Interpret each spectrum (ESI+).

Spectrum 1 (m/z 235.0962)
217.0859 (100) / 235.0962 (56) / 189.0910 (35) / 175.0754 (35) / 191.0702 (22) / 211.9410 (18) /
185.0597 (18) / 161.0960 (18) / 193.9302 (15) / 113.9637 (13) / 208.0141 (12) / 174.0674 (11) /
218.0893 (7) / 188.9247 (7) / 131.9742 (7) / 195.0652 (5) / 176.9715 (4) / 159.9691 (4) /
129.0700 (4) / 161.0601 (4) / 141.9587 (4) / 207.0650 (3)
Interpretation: Ion C13H15O4+, likely [M+H]+ of C13H14O4; structure open. RT = 12.4 min.
Peak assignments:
  129.0700 = C10H9+
  161.0601 = C10H9O2+ (C3H6O2 lost)
  161.0960 = C11H13O+ (C2H2O3 lost)
  174.0674 = C11H10O2+•
  175.0754 = C11H11O2+ (C2H4O2 lost)
  185.0597 = C12H9O2+ (CH6O2 lost)
  189.0910 = C12H13O2+ (CH2O2 lost)
  191.0702 = C11H11O3+ (C2H4O lost)
  195.0652 = C10H11O4+ (C3H4 lost)
  217.0859 = C13H13O3+ (H2O lost)
  235.0962 = precursor

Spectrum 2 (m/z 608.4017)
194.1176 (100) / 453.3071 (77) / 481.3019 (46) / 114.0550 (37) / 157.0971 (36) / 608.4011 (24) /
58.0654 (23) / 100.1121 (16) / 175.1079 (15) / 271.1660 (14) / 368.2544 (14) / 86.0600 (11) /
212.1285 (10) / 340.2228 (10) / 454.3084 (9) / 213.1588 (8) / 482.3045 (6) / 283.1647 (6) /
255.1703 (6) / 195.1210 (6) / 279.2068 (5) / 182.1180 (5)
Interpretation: Ion C31H54N5O7+, likely [M+H]+ of C31H53N5O7; structure open. RT = 12.5 min.
Peak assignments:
  58.0654 = C3H8N+
  86.0600 = C4H8NO+
  100.1121 = C6H14N+
  114.0550 = C5H8NO2+
  157.0971 = C7H13N2O2+
  175.1079 = C7H15N2O3+
  182.1180 = C10H16NO2+
  194.1176 = C11H16NO2+
  212.1285 = C11H18NO3+
  213.1588 = C11H21N2O2+
  255.1703 = C13H23N2O3+
  271.1660 = C13H23N2O4+
  279.2068 = C16H27N2O2+
  283.1647 = C14H23N2O4+
  340.2228 = C17H30N3O4+
  368.2544 = C19H34N3O4+
  453.3071 = C23H41N4O5+
  481.3019 = C24H41N4O6+
  608.4011 = precursor
Structure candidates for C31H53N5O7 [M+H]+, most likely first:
  CCC(C)C1NC(=O)C2CCCN2C(=O)C(C(C)CC)OC(=O)CCNC(=O)C(C)N(C)C(=O)C(C(C)CC)N(C)C1=O 7%
  CCC(C)C1N=C(O)C2CCCN2C(=O)C(CC(C)C)OC(=O)CCN=C(O)C(C)N(C)C(=O)C(C(C)CC)N(C)C1=O 6%
  other 87%

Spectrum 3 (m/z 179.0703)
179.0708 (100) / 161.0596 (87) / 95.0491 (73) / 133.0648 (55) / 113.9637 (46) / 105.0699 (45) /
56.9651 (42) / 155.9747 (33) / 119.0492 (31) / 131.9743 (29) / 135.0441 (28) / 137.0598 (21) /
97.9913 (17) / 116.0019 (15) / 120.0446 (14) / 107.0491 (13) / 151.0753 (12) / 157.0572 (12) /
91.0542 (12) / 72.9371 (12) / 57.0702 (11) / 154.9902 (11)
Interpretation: Ion C10H11O3+, likely [M+H]+ of C10H10O3; structure open. RT = 12.5 min.
Peak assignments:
  91.0542 = C7H7+ (C3H4O3 lost)
  95.0491 = C6H7O+ (C4H4O2 lost)
  105.0699 = C8H9+ (C2H2O3 lost)
  107.0491 = C7H7O+ (C3H4O2 lost)
  119.0492 = C8H7O+ (C2H4O2 lost)
  133.0648 = C9H9O+ (CH2O2 lost)
  135.0441 = C8H7O2+ (C2H4O lost)
  137.0598 = C8H9O2+ (C2H2O lost)
  151.0753 = C9H11O2+ (CO lost)
  161.0596 = C10H9O2+ (H2O lost)
  179.0708 = precursor

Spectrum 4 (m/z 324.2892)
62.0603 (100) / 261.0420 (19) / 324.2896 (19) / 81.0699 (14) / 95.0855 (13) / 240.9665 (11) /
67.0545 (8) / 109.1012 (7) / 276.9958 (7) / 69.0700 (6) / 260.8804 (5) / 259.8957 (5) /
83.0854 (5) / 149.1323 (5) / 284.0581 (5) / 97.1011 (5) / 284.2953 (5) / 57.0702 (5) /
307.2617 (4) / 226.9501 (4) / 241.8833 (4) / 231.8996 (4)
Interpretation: N-acylethanolamine; NAE 18:2; C20H37NO2; [M+H]+. RT = 12.5 min.
Peak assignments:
  57.0702 = C4H9+
  62.0603 = C2H8NO+
  67.0545 = C5H7+
  69.0700 = C5H9+
  81.0699 = C6H9+
  83.0854 = C6H11+
  95.0855 = C7H11+
  97.1011 = C7H13+
  109.1012 = C8H13+
  149.1323 = C11H17+
  324.2896 = precursor

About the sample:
Sample origin: Alternaria
Instrument: Q Exactive
Extract: ethyl acetate
Material: fungal culture extract
Method: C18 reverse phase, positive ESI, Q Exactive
Time: 3 weeks
Title: Chemical and Genetic Fungal Diversity
